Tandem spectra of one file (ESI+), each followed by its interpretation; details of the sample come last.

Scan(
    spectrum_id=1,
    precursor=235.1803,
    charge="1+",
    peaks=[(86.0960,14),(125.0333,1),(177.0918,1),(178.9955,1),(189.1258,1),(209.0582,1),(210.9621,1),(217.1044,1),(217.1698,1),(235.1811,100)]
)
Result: C14H23N2O+; most likely C14H22N2O as [M+H]+. No structure assigned. Confidence 0.99. Retention 151 s.
Peak formulas, by exact mass: 86.0960 = C5H12N+ | 189.1258 = C13H17O+ | 217.1698 = C14H21N2+ | 235.1811 = C14H23N2O+ precursor

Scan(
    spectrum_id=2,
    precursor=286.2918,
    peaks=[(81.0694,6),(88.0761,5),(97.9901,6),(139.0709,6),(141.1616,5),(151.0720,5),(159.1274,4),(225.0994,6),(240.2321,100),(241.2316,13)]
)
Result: Unknown. Retention 286 s.

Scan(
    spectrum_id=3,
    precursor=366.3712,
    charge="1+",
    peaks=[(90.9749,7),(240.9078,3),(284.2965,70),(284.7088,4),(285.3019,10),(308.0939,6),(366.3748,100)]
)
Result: C24H48NO+; most likely C24H47NO as [M+H]+. No structure assigned. Confidence 0.90. Retention 518 s.
Possible structures for C24H47NO [M+H]+ (probability): N-cyclohexyloctadecanamide, CCCCCCCCCCCCCCCCCC(=O)NC1CCCCC1 (0.39) | something else (0.61)
Peak formulas, by exact mass: 284.2965 = C18H38NO+ | 366.3748 = C24H48NO+ precursor

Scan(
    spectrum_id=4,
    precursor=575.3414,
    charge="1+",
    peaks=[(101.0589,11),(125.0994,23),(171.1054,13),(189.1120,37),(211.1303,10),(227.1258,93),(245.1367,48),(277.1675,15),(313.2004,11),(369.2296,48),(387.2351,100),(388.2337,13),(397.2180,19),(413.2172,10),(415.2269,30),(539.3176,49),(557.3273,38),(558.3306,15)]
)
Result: C29H51O11+; most likely C29H50O11 as [M+H]+. No structure assigned. Class: Glycerolipids. Confidence 0.90. Retention 314 s.
Peak formulas, by exact mass: 101.0589 = C5H9O2+ | 189.1120 = C9H17O4+ | 227.1258 = C12H19O4+ | 245.1367 = C12H21O5+ | 313.2004 = C17H29O5+ | 369.2296 = C20H33O6+ | 387.2351 = C20H35O7+ | 413.2172 = C21H33O8+ | 539.3176 = C29H47O9+ | 557.3273 = C29H49O10+

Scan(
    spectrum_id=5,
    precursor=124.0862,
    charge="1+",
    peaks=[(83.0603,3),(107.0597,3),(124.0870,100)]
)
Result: The ion is C6H10N3+. Confidence 0.99. Retention 449 s.
Peak formulas, by exact mass: 83.0603 = C4H7N2+ | 107.0597 = C6H7N2+ | 124.0870 = C6H10N3+ precursor

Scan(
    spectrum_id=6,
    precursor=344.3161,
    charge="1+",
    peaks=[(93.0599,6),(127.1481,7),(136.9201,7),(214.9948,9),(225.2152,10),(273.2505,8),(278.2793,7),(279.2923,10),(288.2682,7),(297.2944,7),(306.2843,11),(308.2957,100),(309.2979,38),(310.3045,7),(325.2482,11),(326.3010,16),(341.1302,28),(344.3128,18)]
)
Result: The ion is C20H42NO3+. Confidence 0.99. Retention 324 s.
Peak formulas, by exact mass: 127.1481 = C9H19+ | 308.2957 = C20H38NO+ | 344.3128 = C20H42NO3+ precursor

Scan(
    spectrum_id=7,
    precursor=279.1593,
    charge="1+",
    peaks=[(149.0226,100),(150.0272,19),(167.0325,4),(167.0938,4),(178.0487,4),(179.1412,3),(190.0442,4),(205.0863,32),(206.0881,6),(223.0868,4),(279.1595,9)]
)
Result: Level 2: Dibutyl phthalate | C16H22O4 | [M+H]+ | CCCCOC(=O)c1ccccc1C(=O)OCCCC Ambiguous: Diisobutyl phthalate (CC(C)COC(=O)c1ccccc1C(=O)OCC(C)C) fits too. (Benzenoids > Benzene and substituted derivatives). Retention 377 s.
Peak formulas, by exact mass: 149.0226 = C8H5O3+ | 167.0325 = C8H7O4+ | 205.0863 = C12H13O3+ | 279.1595 = C16H23O4+ precursor

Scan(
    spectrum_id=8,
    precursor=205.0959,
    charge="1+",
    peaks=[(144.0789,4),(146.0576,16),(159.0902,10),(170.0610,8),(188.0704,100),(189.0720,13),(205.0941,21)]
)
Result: [M+H]+, C11H12N2O2, c1[nH]c2ccccc2c1CC(N)C(=O)O, Tryptophan [level 2] Could also be O=C(O)CNCc1c[nH]c2ccccc12. Retention 107 s.
Peak formulas, by exact mass: 170.0610 = C11H8NO+ | 188.0704 = C11H10NO2+

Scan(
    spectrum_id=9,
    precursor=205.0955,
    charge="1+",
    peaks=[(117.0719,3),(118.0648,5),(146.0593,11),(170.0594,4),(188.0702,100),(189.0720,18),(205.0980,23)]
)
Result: Tryptophan, C11H12N2O2, [M+H]+, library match (level 2). SMILES NC(Cc1c[nH]c2ccccc12)C(=O)O The spectrum does not separate it from O=C(O)CNCc1c[nH]c2ccccc12. (Organoheterocyclic compounds > Indoles and derivatives). Retention 100 s.
Peak formulas, by exact mass: 118.0648 = C8H8N+ | 146.0593 = C9H8NO+ | 170.0594 = C11H8NO+ | 188.0702 = C11H10NO2+ | 205.0980 = C11H13N2O2+ precursor

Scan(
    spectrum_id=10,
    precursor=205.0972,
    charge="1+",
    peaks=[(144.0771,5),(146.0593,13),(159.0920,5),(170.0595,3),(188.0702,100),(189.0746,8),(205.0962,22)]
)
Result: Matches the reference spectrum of Tryptophan. Formula C11H12N2O2, ion [M+H]+, structure NC(Cc1c[nH]c2ccccc12)C(=O)O. Could also be O=C(O)CNCc1c[nH]c2ccccc12. Retention 108 s.
Peak formulas, by exact mass: 146.0593 = C9H8NO+ | 159.0920 = C10H11N2+ | 170.0595 = C11H8NO+ | 188.0702 = C11H10NO2+ | 205.0962 = C11H13N2O2+ precursor

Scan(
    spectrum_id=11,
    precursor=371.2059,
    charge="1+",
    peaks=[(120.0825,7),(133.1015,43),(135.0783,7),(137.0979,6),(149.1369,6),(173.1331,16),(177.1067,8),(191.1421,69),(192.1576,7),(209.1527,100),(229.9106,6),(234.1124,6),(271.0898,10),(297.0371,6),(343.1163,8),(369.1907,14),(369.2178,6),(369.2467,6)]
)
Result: The ion is C19H31O7+. Confidence 0.98. Retention 190 s.
Peak formulas, by exact mass: 133.1015 = C10H13+ | 173.1331 = C13H17+ | 191.1421 = C13H19O+ | 209.1527 = C13H21O2+

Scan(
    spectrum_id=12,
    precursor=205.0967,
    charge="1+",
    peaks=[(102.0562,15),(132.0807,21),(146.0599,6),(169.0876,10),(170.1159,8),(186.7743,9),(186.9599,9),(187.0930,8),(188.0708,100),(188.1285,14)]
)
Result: C11H13N2O2+; most likely C11H12N2O2 as [M+H]+. No structure assigned. Confidence 0.97. Retention 59 s.
Possible structures for C11H12N2O2 [M+H]+ (probability): Tryptophan, NC(Cc1c[nH]c2ccccc12)C(=O)O (0.13) | something else (0.87)
Peak formulas, by exact mass: 132.0807 = C9H10N+ | 146.0599 = C9H8NO+ | 188.0708 = C11H10NO2+

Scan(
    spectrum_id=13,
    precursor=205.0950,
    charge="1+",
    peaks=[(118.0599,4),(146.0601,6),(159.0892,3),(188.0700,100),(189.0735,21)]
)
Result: Best structure, with high confidence: Tryptophan, NC(Cc1c[nH]c2ccccc12)C(=O)O (C11H12N2O2, [M+H]+). Confidence 0.92. Retention 104 s.
Possible structures for C11H12N2O2 [M+H]+ (probability): Tryptophan, NC(Cc1c[nH]c2ccccc12)C(=O)O (0.92) | something else (0.08)
Peak formulas, by exact mass: 146.0601 = C9H8NO+ | 188.0700 = C11H10NO2+

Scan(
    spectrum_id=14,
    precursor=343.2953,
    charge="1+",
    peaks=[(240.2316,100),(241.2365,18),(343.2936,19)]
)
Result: The ion is C19H39N2O3+. Class: Carboxylic acids and derivatives. Confidence 1.00. Retention 285 s.
Peak formulas, by exact mass: 240.2316 = C15H30NO+ | 343.2936 = C19H39N2O3+ precursor

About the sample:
Species: Homo sapiens
Mass spectrometer: maXis
Preparation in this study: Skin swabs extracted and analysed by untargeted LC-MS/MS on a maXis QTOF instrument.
Clinical group: healthy
Material: skin swab
Study: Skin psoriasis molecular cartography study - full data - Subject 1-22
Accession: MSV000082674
